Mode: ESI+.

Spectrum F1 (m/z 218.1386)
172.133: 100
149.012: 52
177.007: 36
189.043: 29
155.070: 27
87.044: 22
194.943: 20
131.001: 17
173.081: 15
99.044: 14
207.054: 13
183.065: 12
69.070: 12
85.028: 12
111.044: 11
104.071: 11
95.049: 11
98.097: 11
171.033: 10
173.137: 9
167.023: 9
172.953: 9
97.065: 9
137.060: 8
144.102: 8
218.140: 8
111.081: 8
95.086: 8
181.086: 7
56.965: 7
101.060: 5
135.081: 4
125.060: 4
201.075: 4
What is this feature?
Ion formula C10H20NO4+; adduct and structure open. Likely class: Carboxylic acids and derivatives. Confidence 1.00. Retention time: 52 s.
Peaks: m/z 69.070 C5H9+ | m/z 85.028 C4H5O2+ | m/z 87.044 C4H7O2+ | m/z 95.049 C6H7O+ | m/z 95.086 C7H11+ | m/z 97.065 C6H9O+ | m/z 98.097 C6H12N+ | m/z 99.044 C5H7O2+ | m/z 101.060 C5H9O2+ | m/z 104.071 C4H10NO2+ | m/z 111.044 C6H7O2+ | m/z 111.081 C7H11O+ | m/z 125.060 C7H9O2+ | m/z 135.081 C9H11O+ | m/z 137.060 C8H9O2+ | m/z 144.102 C7H14NO2+ | m/z 155.070 C8H11O3+ | m/z 172.133 C9H18NO2+ | m/z 173.081 C8H13O4+ | m/z 218.140 C10H20NO4+ (precursor)

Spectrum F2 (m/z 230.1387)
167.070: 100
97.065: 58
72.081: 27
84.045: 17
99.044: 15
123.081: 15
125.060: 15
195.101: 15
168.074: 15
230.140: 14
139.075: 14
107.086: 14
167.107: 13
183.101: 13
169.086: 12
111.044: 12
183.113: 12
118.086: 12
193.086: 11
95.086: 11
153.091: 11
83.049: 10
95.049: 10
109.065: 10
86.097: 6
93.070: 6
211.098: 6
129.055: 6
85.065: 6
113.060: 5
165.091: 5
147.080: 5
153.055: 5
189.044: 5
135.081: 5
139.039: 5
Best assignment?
Ion formula C11H20NO4+; adduct and structure open. Confidence 1.00. Retention time: 58 s.
Peaks: m/z 83.049 C5H7O+ | m/z 85.065 C5H9O+ | m/z 93.070 C7H9+ | m/z 95.049 C6H7O+ | m/z 95.086 C7H11+ | m/z 97.065 C6H9O+ | m/z 99.044 C5H7O2+ | m/z 107.086 C8H11+ | m/z 109.065 C7H9O+ | m/z 111.044 C6H7O2+ | m/z 113.060 C6H9O2+ | m/z 123.081 C8H11O+ | m/z 125.060 C7H9O2+ | m/z 129.055 C6H9O3+ | m/z 135.081 C9H11O+ | m/z 139.075 C8H11O2+ | m/z 147.080 C10H11O+ | m/z 153.055 C8H9O3+ | m/z 153.091 C9H13O2+ | m/z 165.091 C10H13O2+ | m/z 167.070 C9H11O3+ | m/z 167.107 C10H15O2+ | m/z 169.086 C9H13O3+ | m/z 183.101 C10H15O3+ | m/z 195.101 C11H15O3+ | m/z 230.140 C11H20NO4+ (precursor)

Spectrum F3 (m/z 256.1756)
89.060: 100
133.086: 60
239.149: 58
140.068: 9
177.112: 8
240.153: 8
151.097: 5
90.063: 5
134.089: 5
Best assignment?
Best structure, with high confidence: pentaethylene glycol, OCCOCCOCCOCCOCCO (C10H22O6, [M+NH4]+). Likely class: Organooxygen compounds. Confidence 0.90. Retention time: 60 s.
Possible structures for C10H22O6 [M+NH4]+ (probability): pentaethylene glycol, OCCOCCOCCOCCOCCO 0.90 | other 0.10
Peaks: m/z 89.060 C4H9O2+ from *CCOCCO | m/z 133.086 C6H13O3+ from *CCOCCOCCO | m/z 151.097 C6H15O4+ from *OCCOCCOCCO | m/z 177.112 C8H17O4+ from *CCOCCOCCOCCO | m/z 239.149 C10H23O6+

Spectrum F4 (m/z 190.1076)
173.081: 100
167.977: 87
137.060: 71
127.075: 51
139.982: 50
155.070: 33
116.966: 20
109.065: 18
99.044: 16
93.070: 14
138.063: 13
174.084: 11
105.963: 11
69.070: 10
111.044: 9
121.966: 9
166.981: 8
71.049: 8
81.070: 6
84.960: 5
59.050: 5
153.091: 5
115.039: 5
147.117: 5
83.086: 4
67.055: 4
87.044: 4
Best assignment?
Ion C8H16NO4+, likely [M+NH4]+ of C8H12O4; structure open. Confidence 0.97. Retention time: 72 s.
Peaks: m/z 59.050 C3H7O+ | m/z 67.055 C5H7+ | m/z 69.070 C5H9+ | m/z 71.049 C4H7O+ | m/z 81.070 C6H9+ | m/z 83.086 C6H11+ | m/z 87.044 C4H7O2+ | m/z 93.070 C7H9+ | m/z 99.044 C5H7O2+ | m/z 109.065 C7H9O+ | m/z 111.044 C6H7O2+ | m/z 115.039 C5H7O3+ | m/z 127.075 C7H11O2+ | m/z 137.060 C8H9O2+ | m/z 155.070 C8H11O3+ | m/z 173.081 C8H13O4+

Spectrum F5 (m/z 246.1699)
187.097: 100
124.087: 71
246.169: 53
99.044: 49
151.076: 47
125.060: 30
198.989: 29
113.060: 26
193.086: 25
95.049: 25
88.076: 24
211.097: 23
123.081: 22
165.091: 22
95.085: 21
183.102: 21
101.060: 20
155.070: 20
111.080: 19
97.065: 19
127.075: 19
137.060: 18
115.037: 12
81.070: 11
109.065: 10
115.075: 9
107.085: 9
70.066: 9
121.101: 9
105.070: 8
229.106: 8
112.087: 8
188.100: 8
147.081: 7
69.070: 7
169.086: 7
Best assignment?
Ion formula C12H24NO4+; adduct and structure open. Confidence 0.99. Retention time: 76 s.
Peaks: m/z 69.070 C5H9+ | m/z 70.066 C4H8N+ | m/z 81.070 C6H9+ | m/z 88.076 C4H10NO+ | m/z 95.049 C6H7O+ | m/z 95.085 C7H11+ | m/z 97.065 C6H9O+ | m/z 99.044 C5H7O2+ | m/z 101.060 C5H9O2+ | m/z 105.070 C8H9+ | m/z 107.085 C8H11+ | m/z 109.065 C7H9O+ | m/z 111.080 C7H11O+ | m/z 113.060 C6H9O2+ | m/z 115.075 C6H11O2+ | m/z 123.081 C8H11O+ | m/z 125.060 C7H9O2+ | m/z 127.075 C7H11O2+ | m/z 147.081 C10H11O+ | m/z 151.076 C9H11O2+ | m/z 165.091 C10H13O2+ | m/z 169.086 C9H13O3+ | m/z 183.102 C10H15O3+ | m/z 187.097 C9H15O4+ | m/z 246.169 C12H24NO4+ (precursor)

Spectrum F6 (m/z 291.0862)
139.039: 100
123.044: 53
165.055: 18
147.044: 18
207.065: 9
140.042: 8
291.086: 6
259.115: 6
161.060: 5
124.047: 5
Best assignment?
[M+H]+, C15H14O6, Oc1cc(O)c2c(c1)OC(c1ccc(O)c(O)c1)C(O)C2, epicatechin [level 2] The spectrum does not separate it from 3`,4,4`,5,7-Pentahydroxyflavan (Oc1cc(O)c2c(c1)OC(c1ccc(O)c(O)c1)CC2O). Belongs to Flavonoids. Retention time: 86 s.
Peaks: m/z 123.044 C7H7O2+ | m/z 139.039 C7H7O3+ | m/z 147.044 C9H7O2+ | m/z 161.060 C10H9O2+ | m/z 165.055 C9H9O3+ | m/z 207.065 C11H11O4+ | m/z 291.086 C15H15O6+ (precursor)

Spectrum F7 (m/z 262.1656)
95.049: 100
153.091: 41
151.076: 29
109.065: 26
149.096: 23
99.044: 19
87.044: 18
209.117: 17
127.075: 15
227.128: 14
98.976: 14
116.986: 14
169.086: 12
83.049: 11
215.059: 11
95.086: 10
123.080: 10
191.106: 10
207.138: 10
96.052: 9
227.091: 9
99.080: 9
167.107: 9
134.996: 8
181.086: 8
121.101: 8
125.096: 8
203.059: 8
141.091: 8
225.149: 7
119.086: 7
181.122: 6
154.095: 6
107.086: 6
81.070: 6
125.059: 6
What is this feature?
Ion C12H24NO5+, likely [M+NH4]+ of C12H20O5; structure open. Confidence 0.96. Retention time: 86 s.
Peaks: m/z 81.070 C6H9+ | m/z 83.049 C5H7O+ | m/z 87.044 C4H7O2+ | m/z 95.049 C6H7O+ | m/z 95.086 C7H11+ | m/z 99.044 C5H7O2+ | m/z 99.080 C6H11O+ | m/z 107.086 C8H11+ | m/z 109.065 C7H9O+ | m/z 119.086 C9H11+ | m/z 123.080 C8H11O+ | m/z 125.059 C7H9O2+ | m/z 125.096 C8H13O+ | m/z 127.075 C7H11O2+ | m/z 141.091 C8H13O2+ | m/z 149.096 C10H13O+ | m/z 151.076 C9H11O2+ | m/z 153.091 C9H13O2+ | m/z 167.107 C10H15O2+ | m/z 169.086 C9H13O3+ | m/z 181.086 C10H13O3+ | m/z 181.122 C11H17O2+ | m/z 191.106 C12H15O2+ | m/z 209.117 C12H17O3+ | m/z 227.128 C12H19O4+

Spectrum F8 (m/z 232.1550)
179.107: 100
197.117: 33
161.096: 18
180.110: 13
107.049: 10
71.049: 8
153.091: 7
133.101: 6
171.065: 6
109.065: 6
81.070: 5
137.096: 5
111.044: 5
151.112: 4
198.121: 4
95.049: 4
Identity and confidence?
Ion C11H22NO4+, likely [M+NH4]+ of C11H18O4; structure open. Confidence 0.99. Retention time: 96 s.
Peaks: m/z 71.049 C4H7O+ | m/z 81.070 C6H9+ | m/z 95.049 C6H7O+ | m/z 107.049 C7H7O+ | m/z 109.065 C7H9O+ | m/z 111.044 C6H7O2+ | m/z 133.101 C10H13+ | m/z 137.096 C9H13O+ | m/z 151.112 C10H15O+ | m/z 153.091 C9H13O2+ | m/z 161.096 C11H13O+ | m/z 179.107 C11H15O2+ | m/z 197.117 C11H17O3+

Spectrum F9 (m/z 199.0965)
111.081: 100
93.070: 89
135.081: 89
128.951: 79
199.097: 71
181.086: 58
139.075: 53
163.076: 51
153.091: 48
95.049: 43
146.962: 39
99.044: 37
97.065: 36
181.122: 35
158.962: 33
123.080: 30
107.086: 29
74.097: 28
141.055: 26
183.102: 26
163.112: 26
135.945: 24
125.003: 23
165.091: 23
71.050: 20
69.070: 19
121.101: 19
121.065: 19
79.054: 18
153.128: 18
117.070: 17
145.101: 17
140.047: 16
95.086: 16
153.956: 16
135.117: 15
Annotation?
Ion formula C10H15O4+; adduct and structure open. Confidence 0.99. Retention time: 100 s.
Peaks: m/z 69.070 C5H9+ | m/z 71.050 C4H7O+ | m/z 79.054 C6H7+ | m/z 93.070 C7H9+ | m/z 95.049 C6H7O+ | m/z 95.086 C7H11+ | m/z 97.065 C6H9O+ | m/z 99.044 C5H7O2+ | m/z 107.086 C8H11+ | m/z 111.081 C7H11O+ | m/z 117.070 C9H9+ | m/z 121.065 C8H9O+ | m/z 123.080 C8H11O+ | m/z 135.081 C9H11O+ | m/z 139.075 C8H11O2+ | m/z 140.047 C7H8O3+• | m/z 141.055 C7H9O3+ | m/z 153.091 C9H13O2+ | m/z 163.076 C10H11O2+ | m/z 181.086 C10H13O3+ | m/z 199.097 C10H15O4+ (precursor)

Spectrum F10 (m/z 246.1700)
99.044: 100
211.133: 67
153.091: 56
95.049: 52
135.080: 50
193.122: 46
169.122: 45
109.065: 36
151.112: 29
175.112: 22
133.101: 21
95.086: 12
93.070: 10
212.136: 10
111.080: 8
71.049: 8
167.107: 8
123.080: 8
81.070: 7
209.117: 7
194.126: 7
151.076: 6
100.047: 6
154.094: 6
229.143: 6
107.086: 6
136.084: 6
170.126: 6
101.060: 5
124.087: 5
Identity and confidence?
Ion C12H24NO4+, likely [M+NH4]+ of C12H20O4; structure open. Confidence 0.96. Retention time: 104 s.
Possible structures for C12H20O4 [M+NH4]+ (probability): CC(=O)CCC(=O)CCCCCCC(=O)O (in silico) 0.11 | other 0.89
Peaks: m/z 71.049 C4H7O+ | m/z 81.070 C6H9+ | m/z 93.070 C7H9+ | m/z 95.049 C6H7O+ | m/z 95.086 C7H11+ | m/z 99.044 C5H7O2+ | m/z 101.060 C5H9O2+ | m/z 107.086 C8H11+ | m/z 109.065 C7H9O+ | m/z 111.080 C7H11O+ | m/z 123.080 C8H11O+ | m/z 133.101 C10H13+ | m/z 135.080 C9H11O+ | m/z 151.076 C9H11O2+ | m/z 151.112 C10H15O+ | m/z 153.091 C9H13O2+ | m/z 167.107 C10H15O2+ | m/z 169.122 C10H17O2+ | m/z 175.112 C12H15O+ | m/z 193.122 C12H17O2+ | m/z 211.133 C12H19O3+ | m/z 229.143 C12H21O4+

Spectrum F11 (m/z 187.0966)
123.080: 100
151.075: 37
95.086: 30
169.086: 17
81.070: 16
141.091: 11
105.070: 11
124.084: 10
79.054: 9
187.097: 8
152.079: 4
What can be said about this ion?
Ion formula C9H15O4+; adduct and structure open. Confidence 1.00. Retention time: 105 s.
Peaks: m/z 79.054 C6H7+ | m/z 81.070 C6H9+ | m/z 95.086 C7H11+ | m/z 105.070 C8H9+ | m/z 123.080 C8H11O+ | m/z 141.091 C8H13O2+ | m/z 151.075 C9H11O2+ | m/z 169.086 C9H13O3+ | m/z 187.097 C9H15O4+ (precursor)

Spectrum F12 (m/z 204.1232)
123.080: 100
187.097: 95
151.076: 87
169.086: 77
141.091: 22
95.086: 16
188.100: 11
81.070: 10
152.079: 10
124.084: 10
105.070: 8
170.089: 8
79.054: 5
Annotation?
Ion formula C9H18NO4+; adduct and structure open. Confidence 1.00. Retention time: 105 s.
Peaks: m/z 79.054 C6H7+ | m/z 81.070 C6H9+ | m/z 95.086 C7H11+ | m/z 105.070 C8H9+ | m/z 123.080 C8H11O+ | m/z 141.091 C8H13O2+ | m/z 151.076 C9H11O2+ | m/z 169.086 C9H13O3+ | m/z 187.097 C9H15O4+

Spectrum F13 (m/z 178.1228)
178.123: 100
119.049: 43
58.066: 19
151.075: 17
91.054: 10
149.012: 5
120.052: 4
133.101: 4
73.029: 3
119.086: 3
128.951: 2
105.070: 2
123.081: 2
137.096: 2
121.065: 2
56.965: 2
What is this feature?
Ion formula C11H16NO+; adduct and structure open. Confidence 1.00. Retention time: 106 s.
Peaks: m/z 58.066 C3H8N+ | m/z 91.054 C7H7+ | m/z 105.070 C8H9+ | m/z 119.049 C8H7O+ | m/z 119.086 C9H11+ | m/z 121.065 C8H9O+ | m/z 123.081 C8H11O+ | m/z 133.101 C10H13+ | m/z 137.096 C9H13O+ | m/z 178.123 C11H16NO+ (precursor)

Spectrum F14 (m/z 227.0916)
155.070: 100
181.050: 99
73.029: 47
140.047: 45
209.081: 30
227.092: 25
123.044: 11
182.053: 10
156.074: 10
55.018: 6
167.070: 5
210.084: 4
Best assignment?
Ion formula C11H15O5+; adduct and structure open. Likely class: Organooxygen compounds. Confidence 1.00. Retention time: 109 s.
Peaks: m/z 55.018 C3H3O+ | m/z 73.029 C3H5O2+ | m/z 123.044 C7H7O2+ | m/z 140.047 C7H8O3+• | m/z 155.070 C8H11O3+ | m/z 167.070 C9H11O3+ | m/z 181.050 C9H9O4+ | m/z 209.081 C11H13O4+ | m/z 227.092 C11H15O5+ (precursor)

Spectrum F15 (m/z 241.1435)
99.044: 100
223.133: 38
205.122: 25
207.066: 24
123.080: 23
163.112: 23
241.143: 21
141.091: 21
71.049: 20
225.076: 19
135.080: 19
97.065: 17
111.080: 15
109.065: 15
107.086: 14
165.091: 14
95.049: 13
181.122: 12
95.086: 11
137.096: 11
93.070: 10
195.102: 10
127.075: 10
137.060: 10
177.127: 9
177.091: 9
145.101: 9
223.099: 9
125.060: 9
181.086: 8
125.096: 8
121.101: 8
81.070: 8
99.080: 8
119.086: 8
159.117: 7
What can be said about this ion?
Ion formula C13H21O4+; adduct and structure open. Confidence 0.99. Retention time: 115 s.
Peaks: m/z 71.049 C4H7O+ | m/z 81.070 C6H9+ | m/z 93.070 C7H9+ | m/z 95.049 C6H7O+ | m/z 95.086 C7H11+ | m/z 97.065 C6H9O+ | m/z 99.044 C5H7O2+ | m/z 99.080 C6H11O+ | m/z 107.086 C8H11+ | m/z 109.065 C7H9O+ | m/z 111.080 C7H11O+ | m/z 119.086 C9H11+ | m/z 123.080 C8H11O+ | m/z 125.060 C7H9O2+ | m/z 125.096 C8H13O+ | m/z 127.075 C7H11O2+ | m/z 135.080 C9H11O+ | m/z 137.060 C8H9O2+ | m/z 137.096 C9H13O+ | m/z 141.091 C8H13O2+ | m/z 145.101 C11H13+ | m/z 159.117 C12H15+ | m/z 163.112 C11H15O+ | m/z 165.091 C10H13O2+ | m/z 177.091 C11H13O2+ | m/z 177.127 C12H17O+ | m/z 181.086 C10H13O3+ | m/z 181.122 C11H17O2+ | m/z 195.102 C11H15O3+ | m/z 205.122 C13H17O2+ | m/z 223.133 C13H19O3+ | m/z 241.143 C13H21O4+ (precursor)

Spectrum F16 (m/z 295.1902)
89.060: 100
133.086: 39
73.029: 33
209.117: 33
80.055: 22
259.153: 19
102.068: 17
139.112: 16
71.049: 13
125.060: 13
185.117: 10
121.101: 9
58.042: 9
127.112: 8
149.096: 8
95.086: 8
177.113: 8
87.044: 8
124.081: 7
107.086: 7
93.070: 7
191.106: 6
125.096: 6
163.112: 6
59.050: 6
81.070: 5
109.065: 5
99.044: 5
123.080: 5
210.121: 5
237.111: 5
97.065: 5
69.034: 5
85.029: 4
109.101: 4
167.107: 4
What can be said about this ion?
Ion C17H27O4+, likely [M+H]+ of C17H26O4; structure open. Confidence 0.95. Retention time: 126 s.
Peaks: m/z 59.050 C3H7O+ | m/z 69.034 C4H5O+ | m/z 71.049 C4H7O+ | m/z 73.029 C3H5O2+ | m/z 81.070 C6H9+ | m/z 85.029 C4H5O2+ | m/z 87.044 C4H7O2+ | m/z 93.070 C7H9+ | m/z 95.086 C7H11+ | m/z 97.065 C6H9O+ | m/z 99.044 C5H7O2+ | m/z 107.086 C8H11+ | m/z 109.065 C7H9O+ | m/z 109.101 C8H13+ | m/z 123.080 C8H11O+ | m/z 125.060 C7H9O2+ | m/z 125.096 C8H13O+ | m/z 127.112 C8H15O+ | m/z 139.112 C9H15O+ | m/z 149.096 C10H13O+ | m/z 163.112 C11H15O+ | m/z 167.107 C10H15O2+ | m/z 185.117 C10H17O3+ | m/z 191.106 C12H15O2+ | m/z 209.117 C12H17O3+

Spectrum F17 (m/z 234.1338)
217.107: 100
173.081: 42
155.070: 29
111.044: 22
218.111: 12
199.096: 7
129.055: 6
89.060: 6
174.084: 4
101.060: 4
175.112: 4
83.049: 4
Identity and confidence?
Ion formula C10H20NO5+; adduct and structure open. Confidence 1.00. Retention time: 126 s.
Peaks: m/z 83.049 C5H7O+ | m/z 89.060 C4H9O2+ | m/z 101.060 C5H9O2+ | m/z 111.044 C6H7O2+ | m/z 129.055 C6H9O3+ | m/z 155.070 C8H11O3+ | m/z 173.081 C8H13O4+ | m/z 199.096 C10H15O4+ | m/z 217.107 C10H17O5+

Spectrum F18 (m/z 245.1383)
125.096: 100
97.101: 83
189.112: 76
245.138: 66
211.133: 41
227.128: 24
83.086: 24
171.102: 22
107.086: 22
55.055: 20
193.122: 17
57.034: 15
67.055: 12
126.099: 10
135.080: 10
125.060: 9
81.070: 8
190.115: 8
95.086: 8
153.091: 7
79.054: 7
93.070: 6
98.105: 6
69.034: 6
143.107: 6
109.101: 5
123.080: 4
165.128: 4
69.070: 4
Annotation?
Ion formula C12H21O5+; adduct and structure open. Confidence 1.00. Retention time: 130 s.
Peaks: m/z 55.055 C4H7+ | m/z 57.034 C3H5O+ | m/z 67.055 C5H7+ | m/z 69.034 C4H5O+ | m/z 69.070 C5H9+ | m/z 79.054 C6H7+ | m/z 81.070 C6H9+ | m/z 83.086 C6H11+ | m/z 93.070 C7H9+ | m/z 95.086 C7H11+ | m/z 97.101 C7H13+ | m/z 107.086 C8H11+ | m/z 109.101 C8H13+ | m/z 123.080 C8H11O+ | m/z 125.060 C7H9O2+ | m/z 125.096 C8H13O+ | m/z 135.080 C9H11O+ | m/z 143.107 C8H15O2+ | m/z 153.091 C9H13O2+ | m/z 165.128 C11H17O+ | m/z 171.102 C9H15O3+ | m/z 189.112 C9H17O4+ | m/z 227.128 C12H19O4+ | m/z 245.138 C12H21O5+ (precursor)

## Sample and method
Sample origin: Homo sapiens
Instrument: Q Exactive
Extract: ethanol-water (9:1)
Material: feces
Method: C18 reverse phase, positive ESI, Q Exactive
Time: day 7
Keywords: SEED, untargeted metabolomics, fecal
